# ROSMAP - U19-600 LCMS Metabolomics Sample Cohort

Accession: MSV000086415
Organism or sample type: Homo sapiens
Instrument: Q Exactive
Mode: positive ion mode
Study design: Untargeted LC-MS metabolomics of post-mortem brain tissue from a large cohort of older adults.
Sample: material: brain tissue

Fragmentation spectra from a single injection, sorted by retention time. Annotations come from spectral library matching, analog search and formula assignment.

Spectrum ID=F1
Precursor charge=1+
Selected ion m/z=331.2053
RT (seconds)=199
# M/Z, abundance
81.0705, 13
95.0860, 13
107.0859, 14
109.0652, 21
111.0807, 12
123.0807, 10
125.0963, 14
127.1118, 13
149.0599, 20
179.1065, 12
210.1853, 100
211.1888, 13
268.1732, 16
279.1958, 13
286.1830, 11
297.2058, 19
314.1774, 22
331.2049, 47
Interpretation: Ion formula C16H31N2O3S+; adduct and structure open. Estimated probability 0.93.
Peak assignments: 331.2049 C16H31N2O3S+ precursor; 268.1732 C15H26NOS+; 210.1853 C13H24NO+; 179.1065 C11H15O2+; 149.0599 C9H9O2+; 127.1118 C8H15O+; 125.0963 C8H13O+; 123.0807 C8H11O+; 111.0807 C7H11O+; 109.0652 C7H9O+; 107.0859 C8H11+; 95.0860 C7H11+; 81.0705 C6H9+

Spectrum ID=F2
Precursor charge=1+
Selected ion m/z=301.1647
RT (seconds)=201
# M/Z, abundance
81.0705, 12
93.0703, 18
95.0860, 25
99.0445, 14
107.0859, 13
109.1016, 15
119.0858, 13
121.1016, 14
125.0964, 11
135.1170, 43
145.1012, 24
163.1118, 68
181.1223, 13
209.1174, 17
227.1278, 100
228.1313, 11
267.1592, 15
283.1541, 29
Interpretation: Likely formula C15H24O6 ([M+H]+, ion C15H25O6+). Estimated probability 0.80.
Peak assignments: 283.1541 C15H23O5+; 227.1278 C12H19O4+; 209.1174 C12H17O3+; 181.1223 C11H17O2+; 163.1118 C11H15O+; 145.1012 C11H13+; 135.1170 C10H15+; 125.0964 C8H13O+; 121.1016 C9H13+; 119.0858 C9H11+; 109.1016 C8H13+; 107.0859 C8H11+; 99.0445 C5H7O2+; 95.0860 C7H11+; 93.0703 C7H9+; 81.0705 C6H9+

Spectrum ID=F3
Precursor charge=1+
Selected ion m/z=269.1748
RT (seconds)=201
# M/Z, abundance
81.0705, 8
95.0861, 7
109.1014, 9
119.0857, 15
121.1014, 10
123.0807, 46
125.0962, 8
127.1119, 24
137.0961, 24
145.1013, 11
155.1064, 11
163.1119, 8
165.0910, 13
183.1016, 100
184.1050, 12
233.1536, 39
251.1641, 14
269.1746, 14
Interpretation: Ion formula C15H25O4+; adduct and structure open. Estimated probability 1.00.
Peak assignments: 269.1746 C15H25O4+ precursor; 251.1641 C15H23O3+; 233.1536 C15H21O2+; 183.1016 C10H15O3+; 165.0910 C10H13O2+; 163.1119 C11H15O+; 155.1064 C9H15O2+; 145.1013 C11H13+; 137.0961 C9H13O+; 127.1119 C8H15O+; 125.0962 C8H13O+; 123.0807 C8H11O+; 121.1014 C9H13+; 119.0857 C9H11+; 109.1014 C8H13+; 95.0861 C7H11+; 81.0705 C6H9+

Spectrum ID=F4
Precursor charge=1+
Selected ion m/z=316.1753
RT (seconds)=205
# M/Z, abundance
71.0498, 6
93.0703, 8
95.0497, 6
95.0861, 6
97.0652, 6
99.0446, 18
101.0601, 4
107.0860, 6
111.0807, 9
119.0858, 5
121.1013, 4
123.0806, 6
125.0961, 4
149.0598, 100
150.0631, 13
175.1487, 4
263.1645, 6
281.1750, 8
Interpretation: Likely formula C15H22O6 ([M+NH4]+, ion C15H26NO6+). Estimated probability 0.94.
Possible structures for C15H22O6 [M+NH4]+ (probability): 2-[2-[2-(2-hydroxyethoxy)ethoxy]ethoxy]ethyl benzoate, O=C(OCCOCCOCCOCCO)c1ccccc1, p=0.35; not listed, p=0.65
Peak assignments: 175.1487 C13H19+; 149.0598 C9H9O2+; 125.0961 C8H13O+; 123.0806 C8H11O+; 121.1013 C9H13+; 119.0858 C9H11+; 111.0807 C7H11O+; 107.0860 C8H11+; 101.0601 C5H9O2+; 99.0446 C5H7O2+; 97.0652 C6H9O+; 95.0861 C7H11+; 95.0497 C6H7O+; 93.0703 C7H9+; 71.0498 C4H7O+

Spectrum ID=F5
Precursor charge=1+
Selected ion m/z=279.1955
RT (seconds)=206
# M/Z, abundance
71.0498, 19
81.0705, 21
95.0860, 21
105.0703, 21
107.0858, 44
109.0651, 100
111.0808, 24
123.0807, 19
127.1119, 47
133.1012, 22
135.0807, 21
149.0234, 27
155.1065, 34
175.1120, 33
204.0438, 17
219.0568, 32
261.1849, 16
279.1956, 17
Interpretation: Ion formula C17H27O3+; adduct and structure open. Estimated probability 0.99.
Peak assignments: 279.1956 C17H27O3+ precursor; 261.1849 C17H25O2+; 175.1120 C12H15O+; 155.1065 C9H15O2+; 135.0807 C9H11O+; 133.1012 C10H13+; 127.1119 C8H15O+; 123.0807 C8H11O+; 111.0808 C7H11O+; 109.0651 C7H9O+; 107.0858 C8H11+; 105.0703 C8H9+; 95.0860 C7H11+; 81.0705 C6H9+; 71.0498 C4H7O+

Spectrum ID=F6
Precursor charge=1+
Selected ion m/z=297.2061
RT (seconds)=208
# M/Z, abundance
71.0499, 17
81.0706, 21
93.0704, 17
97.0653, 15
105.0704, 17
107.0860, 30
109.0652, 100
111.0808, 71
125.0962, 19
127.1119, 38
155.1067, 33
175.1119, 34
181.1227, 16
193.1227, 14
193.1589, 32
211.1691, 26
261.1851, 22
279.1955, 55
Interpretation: Ion formula probably C17H29O4+. Estimated probability 0.81.
Peak assignments: 279.1955 C17H27O3+; 261.1851 C17H25O2+; 211.1691 C13H23O2+; 193.1589 C13H21O+; 193.1227 C12H17O2+; 181.1227 C11H17O2+; 155.1067 C9H15O2+; 127.1119 C8H15O+; 125.0962 C8H13O+; 111.0808 C7H11O+; 109.0652 C7H9O+; 107.0860 C8H11+; 105.0704 C8H9+; 97.0653 C6H9O+; 93.0704 C7H9+; 81.0706 C6H9+; 71.0499 C4H7O+

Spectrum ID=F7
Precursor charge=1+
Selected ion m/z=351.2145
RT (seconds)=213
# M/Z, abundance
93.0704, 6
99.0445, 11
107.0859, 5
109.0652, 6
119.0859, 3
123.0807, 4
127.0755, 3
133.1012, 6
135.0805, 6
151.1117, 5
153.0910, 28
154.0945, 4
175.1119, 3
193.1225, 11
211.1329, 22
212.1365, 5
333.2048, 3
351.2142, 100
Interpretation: Likely formula C18H32O5 ([M+Na]+, ion C18H32NaO5+). Another ion of the same compound would help confirm this. Estimated probability 0.75.
Peak assignments: 351.2142 C18H32NaO5+ precursor; 333.2048 C18H30NaO4+; 211.1329 C12H19O3+; 193.1225 C12H17O2+; 175.1119 C12H15O+; 153.0910 C9H13O2+; 151.1117 C10H15O+; 135.0805 C9H11O+; 133.1012 C10H13+; 127.0755 C7H11O2+; 123.0807 C8H11O+; 119.0859 C9H11+; 109.0652 C7H9O+; 107.0859 C8H11+; 99.0445 C5H7O2+; 93.0704 C7H9+

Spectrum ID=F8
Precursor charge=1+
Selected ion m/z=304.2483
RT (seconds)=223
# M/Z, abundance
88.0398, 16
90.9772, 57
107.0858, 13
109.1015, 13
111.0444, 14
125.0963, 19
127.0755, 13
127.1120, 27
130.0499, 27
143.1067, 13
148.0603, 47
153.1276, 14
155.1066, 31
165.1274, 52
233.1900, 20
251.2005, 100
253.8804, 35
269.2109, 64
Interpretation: Ion formula C16H34NO4+; adduct and structure open. Estimated probability 0.93.
Peak assignments: 251.2005 C16H27O2+; 233.1900 C16H25O+; 165.1274 C11H17O+; 155.1066 C9H15O2+; 153.1276 C10H17O+; 143.1067 C8H15O2+; 127.1120 C8H15O+; 127.0755 C7H11O2+; 125.0963 C8H13O+; 111.0444 C6H7O2+; 109.1015 C8H13+; 107.0858 C8H11+

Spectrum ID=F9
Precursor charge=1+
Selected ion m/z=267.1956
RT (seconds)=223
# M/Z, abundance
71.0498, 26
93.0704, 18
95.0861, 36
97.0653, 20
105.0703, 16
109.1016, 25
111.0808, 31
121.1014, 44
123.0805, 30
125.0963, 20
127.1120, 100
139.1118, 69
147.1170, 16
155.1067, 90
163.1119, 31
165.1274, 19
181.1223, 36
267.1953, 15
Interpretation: Ion formula C16H27O3+; adduct and structure open. Estimated probability 0.99.
Peak assignments: 267.1953 C16H27O3+ precursor; 181.1223 C11H17O2+; 165.1274 C11H17O+; 163.1119 C11H15O+; 155.1067 C9H15O2+; 147.1170 C11H15+; 139.1118 C9H15O+; 127.1120 C8H15O+; 125.0963 C8H13O+; 123.0805 C8H11O+; 121.1014 C9H13+; 111.0808 C7H11O+; 109.1016 C8H13+; 105.0703 C8H9+; 97.0653 C6H9O+; 95.0861 C7H11+; 93.0704 C7H9+; 71.0498 C4H7O+

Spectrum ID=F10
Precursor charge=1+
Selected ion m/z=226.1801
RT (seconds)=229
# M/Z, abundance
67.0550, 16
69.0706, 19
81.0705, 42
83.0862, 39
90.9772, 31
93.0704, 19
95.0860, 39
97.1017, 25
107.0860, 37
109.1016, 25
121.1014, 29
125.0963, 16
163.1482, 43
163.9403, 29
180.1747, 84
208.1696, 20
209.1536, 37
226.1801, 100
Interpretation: Ion formula C13H24NO2+; adduct and structure open. Estimated probability 1.00.
Peak assignments: 226.1801 C13H24NO2+ precursor; 209.1536 C13H21O2+; 208.1696 C13H22NO+; 180.1747 C12H22N+; 163.1482 C12H19+; 125.0963 C8H13O+; 121.1014 C9H13+; 109.1016 C8H13+; 107.0860 C8H11+; 97.1017 C7H13+; 95.0860 C7H11+; 93.0704 C7H9+; 83.0862 C6H11+; 81.0705 C6H9+; 69.0706 C5H9+; 67.0550 C5H7+

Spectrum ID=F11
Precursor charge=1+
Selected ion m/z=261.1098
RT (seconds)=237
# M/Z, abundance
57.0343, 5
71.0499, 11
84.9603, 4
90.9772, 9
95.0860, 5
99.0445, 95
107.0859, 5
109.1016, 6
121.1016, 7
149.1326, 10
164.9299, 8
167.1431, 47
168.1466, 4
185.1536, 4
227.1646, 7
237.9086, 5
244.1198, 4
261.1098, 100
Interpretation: Likely formula C13H18O4 ([M+Na]+, ion C13H18NaO4+). Another ion of the same compound would help confirm this. Estimated probability 0.93.
Peak assignments: 261.1098 C13H18NaO4+ precursor; 149.1326 C11H17+; 121.1016 C9H13+; 109.1016 C8H13+; 107.0859 C8H11+; 99.0445 C5H7O2+; 95.0860 C7H11+; 71.0499 C4H7O+; 57.0343 C3H5O+

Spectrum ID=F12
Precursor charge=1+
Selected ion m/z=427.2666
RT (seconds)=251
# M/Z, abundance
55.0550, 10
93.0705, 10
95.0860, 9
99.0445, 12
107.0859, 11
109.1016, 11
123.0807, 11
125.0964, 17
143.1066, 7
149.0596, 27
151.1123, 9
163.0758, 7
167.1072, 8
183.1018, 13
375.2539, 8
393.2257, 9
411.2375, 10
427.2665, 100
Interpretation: Likely formula C21H40O7 ([M+Na]+, ion C21H40NaO7+). Another ion of the same compound would help confirm this. Estimated probability 0.91.
Peak assignments: 427.2665 C21H40NaO7+ precursor; 411.2375 C20H36NaO7+; 183.1018 C10H15O3+; 167.1072 C10H15O2+; 163.0758 C10H11O2+; 151.1123 C10H15O+; 149.0596 C9H9O2+; 143.1066 C8H15O2+; 125.0964 C8H13O+; 123.0807 C8H11O+; 109.1016 C8H13+; 107.0859 C8H11+; 99.0445 C5H7O2+; 95.0860 C7H11+; 93.0705 C7H9+; 55.0550 C4H7+

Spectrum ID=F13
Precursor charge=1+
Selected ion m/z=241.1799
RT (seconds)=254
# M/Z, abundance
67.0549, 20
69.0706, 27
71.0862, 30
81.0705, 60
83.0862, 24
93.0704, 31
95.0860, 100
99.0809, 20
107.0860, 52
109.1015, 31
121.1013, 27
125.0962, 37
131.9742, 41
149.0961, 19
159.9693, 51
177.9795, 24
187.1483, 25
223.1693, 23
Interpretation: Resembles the [M+H-H2O]+ spectrum of 8-hydroxy-8-(3-octyloxiran-2-yl)octanoic acid (CCCCCCCCC1OC1C(O)CCCCCCC(=O)O, m/z 297.2424); the precursor differs by -C4H8. Ion formula C14H25O3+. The scaffold is a hypothesis.
Peak assignments: 223.1693 C14H23O2+; 187.1483 C14H19+; 125.0962 C8H13O+; 121.1013 C9H13+; 109.1015 C8H13+; 107.0860 C8H11+; 99.0809 C6H11O+; 95.0860 C7H11+; 93.0704 C7H9+; 83.0862 C6H11+; 81.0705 C6H9+; 71.0862 C5H11+; 69.0706 C5H9+; 67.0549 C5H7+

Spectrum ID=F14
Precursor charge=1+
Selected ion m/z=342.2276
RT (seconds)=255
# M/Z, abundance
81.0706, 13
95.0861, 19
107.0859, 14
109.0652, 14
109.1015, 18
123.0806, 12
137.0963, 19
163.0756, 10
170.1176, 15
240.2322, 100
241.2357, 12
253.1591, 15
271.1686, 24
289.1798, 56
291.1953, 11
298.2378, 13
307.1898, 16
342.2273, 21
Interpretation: Ion formula C18H32NO5+; adduct and structure open. Estimated probability 0.97.
Peak assignments: 342.2273 C18H32NO5+ precursor; 298.2378 C17H32NO3+; 289.1798 C18H25O3+; 253.1591 C18H21O+; 240.2322 C15H30NO+; 170.1176 C9H16NO2+; 163.0756 C10H11O2+; 137.0963 C9H13O+; 123.0806 C8H11O+; 109.1015 C8H13+; 109.0652 C7H9O+; 107.0859 C8H11+; 95.0861 C7H11+; 81.0706 C6H9+

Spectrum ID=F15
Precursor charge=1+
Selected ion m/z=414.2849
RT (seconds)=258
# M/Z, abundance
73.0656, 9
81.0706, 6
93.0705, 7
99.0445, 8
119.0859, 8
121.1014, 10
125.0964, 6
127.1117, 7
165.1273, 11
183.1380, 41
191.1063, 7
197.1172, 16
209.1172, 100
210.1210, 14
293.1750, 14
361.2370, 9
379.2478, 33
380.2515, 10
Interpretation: Likely formula C22H36O6 ([M+NH4]+, ion C22H40NO6+). Estimated probability 0.92.
Peak assignments: 209.1172 C12H17O3+; 197.1172 C11H17O3+; 191.1063 C12H15O2+; 183.1380 C11H19O2+; 165.1273 C11H17O+; 127.1117 C8H15O+; 125.0964 C8H13O+; 121.1014 C9H13+; 119.0859 C9H11+; 99.0445 C5H7O2+; 93.0705 C7H9+; 81.0706 C6H9+; 73.0656 C4H9O+

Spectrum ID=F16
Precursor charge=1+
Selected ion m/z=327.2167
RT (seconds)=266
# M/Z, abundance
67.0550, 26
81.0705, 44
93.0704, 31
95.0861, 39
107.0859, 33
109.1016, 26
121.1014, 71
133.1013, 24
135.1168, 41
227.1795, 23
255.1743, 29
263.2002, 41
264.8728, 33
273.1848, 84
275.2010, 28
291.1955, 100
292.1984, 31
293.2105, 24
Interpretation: Likely formula C18H30O5 ([M+H]+, ion C18H31O5+). Estimated probability 0.82.
Peak assignments: 291.1955 C18H27O3+; 273.1848 C18H25O2+; 255.1743 C18H23O+; 227.1795 C17H23+; 135.1168 C10H15+; 133.1013 C10H13+; 121.1014 C9H13+; 109.1016 C8H13+; 107.0859 C8H11+; 95.0861 C7H11+; 93.0704 C7H9+; 81.0705 C6H9+; 67.0550 C5H7+

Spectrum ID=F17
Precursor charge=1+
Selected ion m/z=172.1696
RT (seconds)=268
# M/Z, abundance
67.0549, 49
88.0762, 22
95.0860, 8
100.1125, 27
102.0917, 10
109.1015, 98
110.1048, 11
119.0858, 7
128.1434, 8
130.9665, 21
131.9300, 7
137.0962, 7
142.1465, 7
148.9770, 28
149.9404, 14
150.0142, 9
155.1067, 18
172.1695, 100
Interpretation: Likely formula C10H21NO ([M+H]+, ion C10H22NO+). Estimated probability 0.90.
Peak assignments: 172.1695 C10H22NO+ precursor; 128.1434 C8H18N+; 109.1015 C8H13+; 102.0917 C5H12NO+; 100.1125 C6H14N+; 95.0860 C7H11+; 88.0762 C4H10NO+; 67.0549 C5H7+

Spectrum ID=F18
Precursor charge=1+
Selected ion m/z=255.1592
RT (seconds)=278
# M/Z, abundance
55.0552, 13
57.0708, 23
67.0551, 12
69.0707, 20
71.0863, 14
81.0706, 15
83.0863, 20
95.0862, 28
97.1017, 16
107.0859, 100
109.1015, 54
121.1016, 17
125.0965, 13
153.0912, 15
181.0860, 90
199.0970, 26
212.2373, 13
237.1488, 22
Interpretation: Likely formula C14H22O4 ([M+H]+, ion C14H23O4+). Estimated probability 0.94.
Possible structures for C14H22O4 [M+H]+ (probability): CCCCOC(=O)C1CC(C)=C(C)CC1C(=O)O, p=0.05; CC(C)COC(=O)C12CCC(C)(C(=O)O1)C2(C)C, p=0.05; CC1=C(C)CC(C(=O)OCC(C)C)C(C(=O)O)C1, p=0.03; CCCCOC(=O)C12CCC(C)(C(=O)O1)C2(C)C (in silico), p=0.03; not listed, p=0.84
Peak assignments: 237.1488 C14H21O3+; 199.0970 C10H15O4+; 181.0860 C10H13O3+; 153.0912 C9H13O2+; 125.0965 C8H13O+; 121.1016 C9H13+; 109.1015 C8H13+; 107.0859 C8H11+; 97.1017 C7H13+; 95.0862 C7H11+; 83.0863 C6H11+; 81.0706 C6H9+; 71.0863 C5H11+; 69.0707 C5H9+; 67.0551 C5H7+; 57.0708 C4H9+; 55.0552 C4H7+

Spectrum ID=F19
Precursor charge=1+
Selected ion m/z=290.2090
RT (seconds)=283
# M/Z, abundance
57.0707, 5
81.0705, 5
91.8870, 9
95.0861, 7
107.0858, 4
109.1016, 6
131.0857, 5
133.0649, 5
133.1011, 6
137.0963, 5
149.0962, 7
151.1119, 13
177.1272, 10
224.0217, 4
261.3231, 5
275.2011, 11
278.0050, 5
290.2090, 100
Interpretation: Ion formula C16H29NNaO2+; adduct and structure open. Another ion of the same compound would help confirm this. Estimated probability 0.95.
Peak assignments: 290.2090 C16H29NNaO2+ precursor; 177.1272 C12H17O+; 151.1119 C10H15O+; 149.0962 C10H13O+; 137.0963 C9H13O+; 133.1011 C10H13+; 133.0649 C9H9O+; 131.0857 C10H11+; 109.1016 C8H13+; 107.0858 C8H11+; 95.0861 C7H11+; 81.0705 C6H9+; 57.0707 C4H9+

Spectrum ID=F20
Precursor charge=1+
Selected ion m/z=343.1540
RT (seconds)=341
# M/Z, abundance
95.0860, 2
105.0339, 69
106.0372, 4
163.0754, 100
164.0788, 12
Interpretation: Ion formula C20H23O5+; adduct and structure open. Class: Benzene and substituted derivatives. Estimated probability 1.00.
Peak assignments: 163.0754 C10H11O2+; 105.0339 C7H5O+

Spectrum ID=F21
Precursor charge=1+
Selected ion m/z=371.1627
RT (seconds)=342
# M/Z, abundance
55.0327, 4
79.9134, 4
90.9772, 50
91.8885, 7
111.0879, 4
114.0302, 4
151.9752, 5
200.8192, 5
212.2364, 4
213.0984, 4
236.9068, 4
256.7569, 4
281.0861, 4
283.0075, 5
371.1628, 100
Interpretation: No confident match or formula.

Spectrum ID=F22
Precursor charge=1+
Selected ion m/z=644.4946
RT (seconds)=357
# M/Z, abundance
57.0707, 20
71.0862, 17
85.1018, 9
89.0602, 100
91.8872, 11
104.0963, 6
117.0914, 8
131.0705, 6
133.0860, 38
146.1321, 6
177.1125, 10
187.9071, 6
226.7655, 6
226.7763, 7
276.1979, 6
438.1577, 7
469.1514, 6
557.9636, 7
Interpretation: Likely formula C32H66O11 ([M+NH4]+, ion C32H70NO11+). Class: Organooxygen compounds. Estimated probability 0.94.
Possible structures for C32H66O11 [M+NH4]+ (probability): CCCCCCCCCCCCOCCOCCOCCOCCOCCOCCOCCOCCOCCOCCO, p=0.53; not listed, p=0.47
Peak assignments: 177.1125 C8H17O4+; 133.0860 C6H13O3+; 131.0705 C6H11O3+; 117.0914 C6H13O2+; 89.0602 C4H9O2+; 85.1018 C6H13+; 71.0862 C5H11+; 57.0707 C4H9+

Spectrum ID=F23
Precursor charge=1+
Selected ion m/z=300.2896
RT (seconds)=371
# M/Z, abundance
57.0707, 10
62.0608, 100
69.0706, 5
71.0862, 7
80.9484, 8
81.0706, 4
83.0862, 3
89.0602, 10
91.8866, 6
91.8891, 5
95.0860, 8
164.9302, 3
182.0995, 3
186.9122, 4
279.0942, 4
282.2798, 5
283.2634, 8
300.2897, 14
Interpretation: [M+H]+ of NAE 16:0, C18H37NO2 (rule-based lipid annotation).
Peak assignments: 300.2897 C18H38NO2+ precursor; 283.2634 C18H35O2+; 282.2798 C18H36NO+; 95.0860 C7H11+; 81.0706 C6H9+; 71.0862 C5H11+; 69.0706 C5H9+; 62.0608 C2H8NO+; 57.0707 C4H9+

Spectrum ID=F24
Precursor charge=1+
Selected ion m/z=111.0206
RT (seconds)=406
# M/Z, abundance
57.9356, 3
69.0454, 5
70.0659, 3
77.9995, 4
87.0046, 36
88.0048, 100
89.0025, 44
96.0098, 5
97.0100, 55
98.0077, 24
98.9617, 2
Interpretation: No confident match or formula.

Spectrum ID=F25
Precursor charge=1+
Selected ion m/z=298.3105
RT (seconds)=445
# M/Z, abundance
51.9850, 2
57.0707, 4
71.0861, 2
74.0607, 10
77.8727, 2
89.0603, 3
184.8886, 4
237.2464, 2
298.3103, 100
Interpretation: Likely formula C19H39NO ([M+H]+, ion C19H40NO+). Estimated probability 0.91.
Possible structures for C19H39NO [M+H]+ (probability): N-hexadecyl-N-methylacetamide, CCCCCCCCCCCCCCCCN(C)C(C)=O, p=0.14; not listed, p=0.86
Peak assignments: 298.3103 C19H40NO+ precursor; 74.0607 C3H8NO+; 71.0861 C5H11+; 57.0707 C4H9+

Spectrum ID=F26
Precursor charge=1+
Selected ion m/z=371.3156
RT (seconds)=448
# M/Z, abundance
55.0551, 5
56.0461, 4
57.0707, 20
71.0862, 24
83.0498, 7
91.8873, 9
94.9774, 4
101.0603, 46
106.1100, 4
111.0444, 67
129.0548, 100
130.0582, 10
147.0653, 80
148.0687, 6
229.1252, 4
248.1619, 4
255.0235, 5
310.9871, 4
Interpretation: Level 2: Di(2-ethylhexyl) adipate | C22H42O4 | [M+H]+ | CCCCC(CC)COC(=O)CCCCC(=O)OCC(CC)CCCC.
Peak assignments: 147.0653 C6H11O4+; 129.0548 C6H9O3+; 111.0444 C6H7O2+; 101.0603 C5H9O2+; 83.0498 C5H7O+; 71.0862 C5H11+; 57.0707 C4H9+ (piece *CCCC); 55.0551 C4H7+

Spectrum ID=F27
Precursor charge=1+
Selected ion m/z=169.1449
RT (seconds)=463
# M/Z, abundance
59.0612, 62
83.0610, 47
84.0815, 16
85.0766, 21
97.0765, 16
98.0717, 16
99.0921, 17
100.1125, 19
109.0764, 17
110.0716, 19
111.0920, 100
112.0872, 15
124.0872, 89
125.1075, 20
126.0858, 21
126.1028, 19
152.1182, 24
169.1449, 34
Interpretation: Ion formula C8H17N4+; adduct and structure open. Estimated probability 0.99.
Peak assignments: 169.1449 C8H17N4+ precursor; 152.1182 C8H14N3+; 126.1028 C6H12N3+; 125.1075 C7H13N2+; 124.0872 C6H10N3+; 112.0872 C5H10N3+; 111.0920 C6H11N2+; 110.0716 C5H8N3+; 109.0764 C6H9N2+; 100.1125 C6H14N+; 99.0921 C5H11N2+; 98.0717 C4H8N3+; 97.0765 C5H9N2+; 85.0766 C4H9N2+; 84.0815 C5H10N+; 83.0610 C4H7N2+; 59.0612 C2H7N2+

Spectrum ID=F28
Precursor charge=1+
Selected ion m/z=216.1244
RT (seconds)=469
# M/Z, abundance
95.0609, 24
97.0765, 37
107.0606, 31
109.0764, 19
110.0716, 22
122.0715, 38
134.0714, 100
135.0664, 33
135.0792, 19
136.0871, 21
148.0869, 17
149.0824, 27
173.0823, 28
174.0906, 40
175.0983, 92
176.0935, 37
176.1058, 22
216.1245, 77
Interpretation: Ion formula C11H14N5+; adduct and structure open. Estimated probability 0.95.
Peak assignments: 216.1245 C11H14N5+ precursor; 176.1058 C9H12N4+•; 176.0935 C8H10N5+; 175.0983 C9H11N4+; 174.0906 C9H10N4+•; 173.0823 C9H9N4+; 149.0824 C7H9N4+; 148.0869 C8H10N3+; 136.0871 C7H10N3+; 135.0792 C7H9N3+•; 135.0664 C6H7N4+; 134.0714 C7H8N3+; 122.0715 C6H8N3+; 110.0716 C5H8N3+; 109.0764 C6H9N2+; 107.0606 C6H7N2+; 97.0765 C5H9N2+; 95.0609 C5H7N2+
